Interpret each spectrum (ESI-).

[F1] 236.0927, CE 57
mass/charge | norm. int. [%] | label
74.0229 | 5 | 
88.0394 | 55 | C3H6NO2-
147.0437 | 7 | C9H7O2- (loss of C3H7NO2)
180.0650 | 12 | C9H10NO3- (loss of C3H4O)
236.0925 | 100 | precursor
-> C12H14NO4-; most likely C12H15NO4 as [M-H]-. No structure assigned. Likely class: Carboxylic acids and derivatives. (p = 0.99). It comes off at 0.9 min.

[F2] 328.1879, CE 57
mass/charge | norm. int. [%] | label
116.0708 | 30 | C5H10NO2-
129.1025 | 50 | C6H13N2O-
130.0874 | 4 | C6H12NO2-
215.7859 | 3 | 
227.1763 | 5 | C12H23N2O2-
328.1880 | 100 | precursor
-> Composition C15H26N3O5-; not identified further. (p = 0.94). It comes off at 0.8 min.

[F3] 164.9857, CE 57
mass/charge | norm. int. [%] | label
64.9692 | 2 | 
69.9896 | 1 | 
79.9565 | 6 | 
80.9643 | 100 | HO3S- (loss of C4H4O2)
100.0370 | 1 | 
101.0943 | 1 | 
116.9951 | 2 | 
121.0290 | 2 | 
164.9857 | 25 | precursor
-> C4H5O5S-; most likely C4H6O5S as [M-H]-. No structure assigned. (p = 0.99). It comes off at 0.9 min.
Chance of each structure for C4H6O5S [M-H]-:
  5-oxooxolane-3-sulfonic acid, O=C1CC(S(=O)(=O)O)CO1 (0.20)
  5-oxooxolane-2-sulfonic acid, O=C1CCC(S(=O)(=O)O)O1 (0.10)
  2-oxooxolane-3-sulfonic acid, O=C1OCCC1S(=O)(=O)O (0.04)
  not listed (0.66)

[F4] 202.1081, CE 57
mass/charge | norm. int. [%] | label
55.0179 | 7 | C3H3O-
60.9408 | 6 | 
61.9873 | 13 | 
95.9137 | 6 | 
114.0559 | 8 | C5H8NO2- (loss of C4H8O2)
116.9275 | 18 | 
130.0869 | 10 | C6H12NO2- (loss of C3H4O2)
158.0457 | 12 | C6H8NO4- (loss of C3H8)
158.1181 | 24 | C8H16NO2- (loss of CO2)
202.1084 | 100 | precursor
-> Composition C9H16NO4-; not identified further. Likely class: Carboxylic acids and derivatives. (p = 1.00). It comes off at 0.6 min.

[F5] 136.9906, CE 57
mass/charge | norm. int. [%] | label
64.9690 | 7 | HO2S- (loss of C3H4O2)
73.0286 | 5 | C3H5O2- (loss of O2S)
79.9565 | 100 | 
93.0336 | 4 | 
96.8596 | 3 | 
136.9905 | 39 | precursor
-> C3H5O4S-; most likely C3H6O4S as [M-H]-. No structure assigned. (p = 0.99). It comes off at 0.9 min.
Chance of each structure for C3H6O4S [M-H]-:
  2-oxopropane-1-sulfonic acid, CC(=O)CS(=O)(=O)O (0.12)
  oxiran-2-ylmethanesulfonic acid, O=S(=O)(O)CC1CO1 (0.04)
  not listed (0.84)

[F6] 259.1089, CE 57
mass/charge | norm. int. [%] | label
81.9925 | 6 | 
84.0080 | 6 | C3H2NO2-
97.0400 | 9 | C4H5N2O-
100.0031 | 4 | 
114.0555 | 6 | 
124.0395 | 5 | C6H6NO2-
125.0348 | 45 | C5H5N2O2-
151.0509 | 4 | 
153.0663 | 47 | C7H9N2O2-
165.1011 | 3 | 
202.1271 | 4 | 
259.1089 | 100 | precursor
-> Level 3: C14H16N2O3 | [M-H]- | cyclo(tyrosyl-prolyl) or isomer | O=C1C(Cc2ccc(O)cc2)N=C(O)C2CCCN12. It comes off at 0.7 min.

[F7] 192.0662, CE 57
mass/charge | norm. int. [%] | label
61.9874 | 13 | 
74.0239 | 28 | C2H4NO2-
91.0543 | 22 | C7H7-
145.8614 | 21 | 
147.0445 | 23 | C9H7O2- (loss of CH3NO)
148.0761 | 6 | C9H10NO- (loss of CO2)
163.8721 | 21 | 
192.0662 | 100 | precursor
-> Composition C10H10NO3-; not identified further. Likely class: Carboxylic acids and derivatives. (p = 0.99). It comes off at 0.7 min.

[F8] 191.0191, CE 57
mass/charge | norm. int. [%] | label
71.0128 | 4 | 
85.0287 | 31 | C4H5O2-
87.0078 | 51 | C3H3O3-
102.9481 | 19 | 
111.0079 | 100 | C5H3O3- (loss of CH4O4)
115.0397 | 5 | 
117.0356 | 16 | 
129.0186 | 7 | C5H5O4- (loss of CH2O3)
132.9745 | 4 | 
146.9383 | 9 | 
191.0191 | 18 | precursor
-> Level 2: Citric acid | C6H8O7 | [M-H]- | O=C(O)CC(O)(CC(=O)O)C(=O)O Isomers are not excluded. Compound class: Organic acids and derivatives > Carboxylic acids and derivatives. It comes off at 1.0 min.

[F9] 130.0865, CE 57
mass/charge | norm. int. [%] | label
58.0286 | 24 | C2H4NO- (loss of C4H8O)
68.0568 | 7 | 
88.0393 | 16 | C3H6NO2- (loss of C3H6)
112.0400 | 9 | 
127.1388 | 7 | 
130.0866 | 100 | precursor
-> Composition C6H12NO2-; not identified further. (p = 0.94). It comes off at 0.8 min.

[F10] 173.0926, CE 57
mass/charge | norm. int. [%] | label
56.0621 | 1 | 
57.0334 | 4 | 
72.9919 | 2 | 
83.0491 | 3 | 
104.9950 | 1 | 
111.0441 | 6 | C6H7O2- (loss of CH6N2O)
129.0553 | 2 | 
130.0866 | 100 | C6H12NO2- (loss of HNCO)
130.1138 | 2 | 
131.0818 | 1 | 
132.9900 | 2 | 
155.0341 | 3 | 
-> C7H13N2O3-; most likely C7H14N2O3 as [M-H]-. No structure assigned. Likely class: Carboxylic acids and derivatives. (p = 0.99). It comes off at 0.9 min.
Chance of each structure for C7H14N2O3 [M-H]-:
  CC(C)CC(NC(N)=O)C(=O)O (0.19)
  2-(carbamoylamino)-3-methylpentanoic acid, CCC(C)C(NC(N)=O)C(=O)O (0.15)
  not listed (0.66)

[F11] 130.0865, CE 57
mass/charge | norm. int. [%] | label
86.0602 | 79 | C4H8NO- (loss of C2H4O)
112.0396 | 29 | 
130.0863 | 100 | precursor
-> C6H12NO2-; most likely C6H13NO2 as [M-H]-. No structure assigned. (p = 0.94). It comes off at 0.8 min.
Chance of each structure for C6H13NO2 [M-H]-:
  Leucine, CC(C)CC(N)C(=O)O (0.06)
  Isoleucine, CCC(C)C(N)C(=O)O (0.04)
  not listed (0.90)

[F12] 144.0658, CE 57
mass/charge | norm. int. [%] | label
72.0444 | 43 | C3H6NO- (loss of C3H4O2)
74.0237 | 34 | C2H4NO2- (loss of C4H6O)
100.0396 | 100 | C4H6NO2- (loss of C2H4O)
102.0552 | 39 | C4H8NO2- (loss of C2H2O)
144.0657 | 30 | precursor
-> C6H10NO3-; most likely C6H11NO3 as [M-H]-. No structure assigned. Likely class: Carboxylic acids and derivatives. (p = 0.98). It comes off at 0.9 min.

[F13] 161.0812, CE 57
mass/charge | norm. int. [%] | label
59.0129 | 26 | C2H3O2-
68.0881 | 5 | 
71.0492 | 42 | C4H7O- (loss of C3H6O3)
73.0285 | 15 | C3H5O2- (loss of C4H8O2)
87.0078 | 100 | C3H3O3- (loss of C4H10O)
99.0444 | 52 | C5H7O2- (loss of C2H6O2)
115.0395 | 20 | C5H7O3- (loss of C2H6O)
117.0551 | 16 | C5H9O3- (loss of C2H4O)
161.0806 | 42 | precursor
-> Composition C7H13O4-; not identified further. (p = 0.97). It comes off at 0.7 min.
Chance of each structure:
  Mycarose, CC(O)C(O)C(C)(O)CC=O as [M-H]- (0.04)
  3-hydroxy-2,2-dimethylbutanal, CC(O)C(C)(C)C=O as [M+HCOO]- (0.04)
  2-but-1-enoxyethanol, CCC=COCCO as [M+HCOO]- (0.03)
  not listed (0.89)

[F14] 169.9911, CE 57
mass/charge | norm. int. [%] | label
56.9795 | 41 | C2HS-
57.9748 | 33 | CNS-
83.9905 | 4 | 
126.0011 | 100 | C5H4NOS- (loss of CO2)
140.0544 | 3 | 
-> C6H4NO3S-; most likely C6H5NO3S as [M-H]-. No structure assigned. (p = 0.99). It comes off at 0.9 min.
Chance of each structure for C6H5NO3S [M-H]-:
  2-acetyl-1,3-thiazole-4-carboxylic acid, CC(=O)c1nc(C(=O)O)cs1 (0.23)
  5-acetyl-1,3-thiazole-2-carboxylic acid, CC(=O)c1cnc(C(=O)O)s1 (0.04)
  2-acetyl-1,3-thiazole-5-carboxylic acid, CC(=O)c1ncc(C(=O)O)s1 (0.03)
  not listed (0.70)

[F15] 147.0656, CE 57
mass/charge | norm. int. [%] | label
57.0334 | 17 | C3H5O- (loss of C3H6O3)
59.0129 | 100 | C2H3O2- (loss of C4H8O2)
87.0441 | 19 | C4H7O2- (loss of C2H4O2)
87.9243 | 44 | 
101.0600 | 51 | C5H9O2- (loss of CH2O2)
102.9480 | 77 | 
117.0156 | 33 | 
123.9463 | 24 | 
129.0549 | 43 | C6H9O3- (loss of H2O)
139.1514 | 11 | 
147.0657 | 32 | precursor
-> Composition C6H11O4-; not identified further. (p = 0.99). It comes off at 0.8 min.

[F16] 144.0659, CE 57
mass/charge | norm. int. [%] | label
88.0396 | 81 | C3H6NO2- (loss of C3H4O)
100.0758 | 30 | C5H10NO- (loss of CO2)
117.8800 | 12 | 
144.0657 | 100 | precursor
-> C6H10NO3-; most likely C6H11NO3 as [M-H]-. No structure assigned. (p = 0.94). It comes off at 0.8 min.

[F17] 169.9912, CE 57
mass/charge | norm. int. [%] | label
56.9795 | 45 | C2HS-
57.9747 | 36 | CNS-
83.9904 | 4 | 
97.0615 | 2 | 
98.0246 | 2 | 
108.1022 | 2 | 
126.0011 | 100 | C5H4NOS- (loss of CO2)
-> C6H4NO3S-; most likely C6H5NO3S as [M-H]-. No structure assigned. (p = 0.99). It comes off at 0.7 min.
Chance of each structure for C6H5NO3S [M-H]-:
  2-acetyl-1,3-thiazole-4-carboxylic acid, CC(=O)c1nc(C(=O)O)cs1 (0.23)
  5-acetyl-1,3-thiazole-2-carboxylic acid, CC(=O)c1cnc(C(=O)O)s1 (0.04)
  2-acetyl-1,3-thiazole-5-carboxylic acid, CC(=O)c1ncc(C(=O)O)s1 (0.03)
  not listed (0.70)

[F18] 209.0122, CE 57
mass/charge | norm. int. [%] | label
79.9565 | 2 | 
80.9643 | 100 | HO3S-
104.9950 | 2 | 
145.0085 | 1 | 
209.0123 | 22 | precursor
-> C6H9O6S-; most likely C6H10O6S as [M-H]-. No structure assigned. (p = 0.99). It comes off at 0.8 min.

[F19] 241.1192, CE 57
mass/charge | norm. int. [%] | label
59.0131 | 3 | C2H3O2-
71.0128 | 6 | C3H3O2-
111.0191 | 9 | C4H3N2O2-
112.0272 | 3 | 
112.0394 | 3 | C5H6NO2-
124.0273 | 12 | 
140.0588 | 3 | 
154.1229 | 4 | C9H16NO- (loss of C2HNO3)
155.0817 | 5 | C7H11N2O2- (loss of C4H6O2)
157.1696 | 3 | 
169.0980 | 8 | C8H13N2O2- (loss of C3H4O2)
181.0971 | 18 | C9H13N2O2- (loss of C2H4O2)
197.1288 | 20 | C10H17N2O2- (loss of CO2)
223.1091 | 4 | C11H15N2O3- (loss of H2O)
241.1191 | 100 | precursor
-> Composition C11H17N2O4-; not identified further. (p = 1.00). It comes off at 1.0 min.

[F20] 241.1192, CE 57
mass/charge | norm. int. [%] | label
59.0128 | 4 | C2H3O2-
71.0127 | 11 | C3H3O2-
82.0654 | 3 | C5H8N-
93.9636 | 2 | 
111.0192 | 7 | C4H3N2O2-
111.0557 | 3 | C5H7N2O-
124.0269 | 6 | 
129.1026 | 3 | C6H13N2O-
139.0895 | 2 | 
153.1025 | 4 | C8H13N2O- (loss of C3H4O3)
155.0820 | 5 | C7H11N2O2- (loss of C4H6O2)
169.0978 | 11 | C8H13N2O2- (loss of C3H4O2)
181.0979 | 16 | C9H13N2O2- (loss of C2H4O2)
183.0815 | 2 | 
197.1294 | 24 | C10H17N2O2- (loss of CO2)
241.1191 | 100 | precursor
-> Composition C11H17N2O4-; not identified further. (p = 1.00). It comes off at 0.8 min.

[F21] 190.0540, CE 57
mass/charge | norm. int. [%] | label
61.9873 | 10 | 
79.9564 | 14 | 
84.0446 | 27 | C4H6NO-
98.0605 | 23 | C5H8NO- (loss of C2H4O2S)
101.9515 | 6 | 
112.0398 | 18 | C5H6NO2- (loss of C2H6OS)
142.0501 | 76 | C6H8NO3- (loss of CH4S)
143.8645 | 25 | 
144.0450 | 18 | 
146.0597 | 13 | 
148.0431 | 100 | C5H10NO2S- (loss of C2H2O)
161.8758 | 24 | 
190.0536 | 69 | precursor
-> [M-H]- of C7H13NO3S. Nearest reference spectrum N-acetyl-dl-methionine, CSCCC(N=C(C)O)C(=O)O; the fit is partial, so an isomer is as likely. (Carboxylic acids and derivatives). It comes off at 0.8 min.

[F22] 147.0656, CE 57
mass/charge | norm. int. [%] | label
59.0129 | 18 | C2H3O2- (loss of C4H8O2)
71.0493 | 100 | C4H7O- (loss of C2H4O3)
73.9267 | 9 | 
85.0282 | 25 | C4H5O2- (loss of C2H6O2)
85.0650 | 10 | C5H9O- (loss of CH2O3)
87.9244 | 17 | 
101.0598 | 38 | C5H9O2- (loss of CH2O2)
102.9477 | 28 | 
129.0544 | 20 | C6H9O3- (loss of H2O)
147.0654 | 91 | precursor
-> Composition C6H11O4-; not identified further. (p = 1.00). It comes off at 0.9 min.

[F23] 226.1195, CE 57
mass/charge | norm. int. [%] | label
63.0468 | 5 | 
82.0289 | 5 | C4H4NO-
96.0087 | 6 | C4H2NO2-
98.0240 | 17 | C4H4NO2-
111.0194 | 9 | C4H3N2O2-
121.9239 | 4 | 
129.1026 | 11 | C6H13N2O- (loss of C4H3NO2)
139.0872 | 6 | C7H11N2O- (loss of C3H5NO2)
140.0712 | 4 | C7H10NO2- (loss of C3H6N2O)
165.1025 | 13 | C9H13N2O- (loss of CH3NO2)
167.0820 | 25 | C8H11N2O2- (loss of C2H5NO)
170.8154 | 4 | 
178.9838 | 4 | 
182.0278 | 16 | 
183.1136 | 12 | C9H15N2O2- (loss of HNCO)
208.1088 | 15 | C10H14N3O2- (loss of H2O)
226.1196 | 100 | precursor
-> C10H16N3O3-; most likely C10H17N3O3 as [M-H]-. No structure assigned. Likely class: Carboxylic acids and derivatives. (p = 0.96). It comes off at 0.8 min.
Chance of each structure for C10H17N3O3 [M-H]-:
  CC(C)CC1NC(=O)C(CC(N)=O)NC1=O (0.44)
  Cordycedipeptide A, CCC(C)C1NC(=O)C(CC(N)=O)NC1=O (0.21)
  not listed (0.35)

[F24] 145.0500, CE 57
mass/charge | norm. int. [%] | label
83.0494 | 35 | C5H7O- (loss of CH2O3)
84.0098 | 11 | 
101.0599 | 100 | C5H9O2- (loss of CO2)
115.9201 | 70 | 
145.0492 | 58 | precursor
-> Composition C6H9O4-; not identified further. Likely class: Fatty Acyls. (p = 1.00). It comes off at 0.7 min.

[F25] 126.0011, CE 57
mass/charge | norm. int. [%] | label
56.9795 | 100 | C2HS- (loss of C3H3NO)
57.9748 | 61 | CNS- (loss of C4H4O)
83.9904 | 8 | C3H2NS- (loss of C2H2O)
98.0606 | 7 | 
126.0005 | 14 | precursor
-> C5H4NOS-; most likely C5H5NOS as [M-H]-. No structure assigned. (p = 0.99). It comes off at 0.7 min.
Chance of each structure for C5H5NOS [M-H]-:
  2-sulfanyl-1H-pyridin-4-one, O=c1cc[nH]c(S)c1 (0.11)
  2-Acetylthiazole, CC(=O)c1nccs1 (0.04)
  not listed (0.85)

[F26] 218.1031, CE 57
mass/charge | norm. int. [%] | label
66.9334 | 1 | 
71.0129 | 12 | C3H3O2-
71.0493 | 24 | C4H7O- (piece *C(C)(C)CO)
88.0395 | 100 | C3H6NO2-
99.0442 | 7 | C5H7O2-
146.0530 | 2 | 
146.0815 | 51 | C6H12NO3- (piece *NC(=O)C(O)C(C)(C)CO)
162.2028 | 2 | 
218.1032 | 51 | precursor
-> Neutral formula C9H17NO5 ([M-H]-); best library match pantothenic acid, SMILES CC(C)(CO)C(O)C(=O)NCCC(=O)O. Isomers are not excluded. It comes off at 0.9 min.

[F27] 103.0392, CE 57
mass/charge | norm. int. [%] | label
57.0336 | 87 | C3H5O- (loss of CH2O2)
58.9950 | 26 | 
59.0127 | 26 | C2H3O2- (loss of C2H4O)
87.0045 | 7 | 
103.0392 | 100 | precursor
-> Composition C4H7O3-; not identified further. (p = 0.99). It comes off at 0.7 min.

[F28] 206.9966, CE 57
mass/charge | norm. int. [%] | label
79.9564 | 17 | 
80.9643 | 100 | HO3S-
125.0236 | 1 | 
206.9964 | 28 | precursor
-> C6H7O6S-; most likely C6H8O6S as [M-H]-. No structure assigned. (p = 0.99). It comes off at 0.9 min.
Chance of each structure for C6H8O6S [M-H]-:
  hydroxy-[5-(hydroxymethyl)furan-2-yl]methanesulfonic acid, O=S(=O)(O)C(O)c1ccc(CO)o1 (0.31)
  2-(2,5-dioxooxolan-3-yl)ethanesulfonic acid, O=C1CC(CCS(=O)(=O)O)C(=O)O1 (0.05)
  (4-methyl-2,5-dioxooxolan-3-yl)methanesulfonic acid, CC1C(=O)OC(=O)C1CS(=O)(=O)O (0.05)
  4.5-Dimethyl-3-hydroxy-2,5-dihydrofuran-2-one sulfate, CC1=C(OS(=O)(=O)O)C(=O)OC1C (0.03)
  not listed (0.56)

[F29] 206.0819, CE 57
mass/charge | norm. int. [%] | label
58.0287 | 22 | C2H4NO-
61.9871 | 8 | 
70.0287 | 12 | C3H4NO-
147.0443 | 33 | C9H7O2- (loss of C2H5NO)
153.8130 | 8 | 
164.0711 | 100 | C9H10NO2- (loss of C2H2O)
195.0695 | 8 | 
206.0821 | 88 | precursor
-> Composition C11H12NO3-; not identified further. (p = 1.00). It comes off at 0.6 min.

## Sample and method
Instrument: Thermo Q Exactive HF hybrid Orbitrap
Study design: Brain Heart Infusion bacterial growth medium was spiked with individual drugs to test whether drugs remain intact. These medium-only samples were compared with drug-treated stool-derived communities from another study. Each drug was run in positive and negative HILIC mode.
Material: bacterial growth medium
Run type: medium control
Medium: Brain Heart Infusion
Dose: 20 µM
Treatment: Loxapinesuccinate
Study: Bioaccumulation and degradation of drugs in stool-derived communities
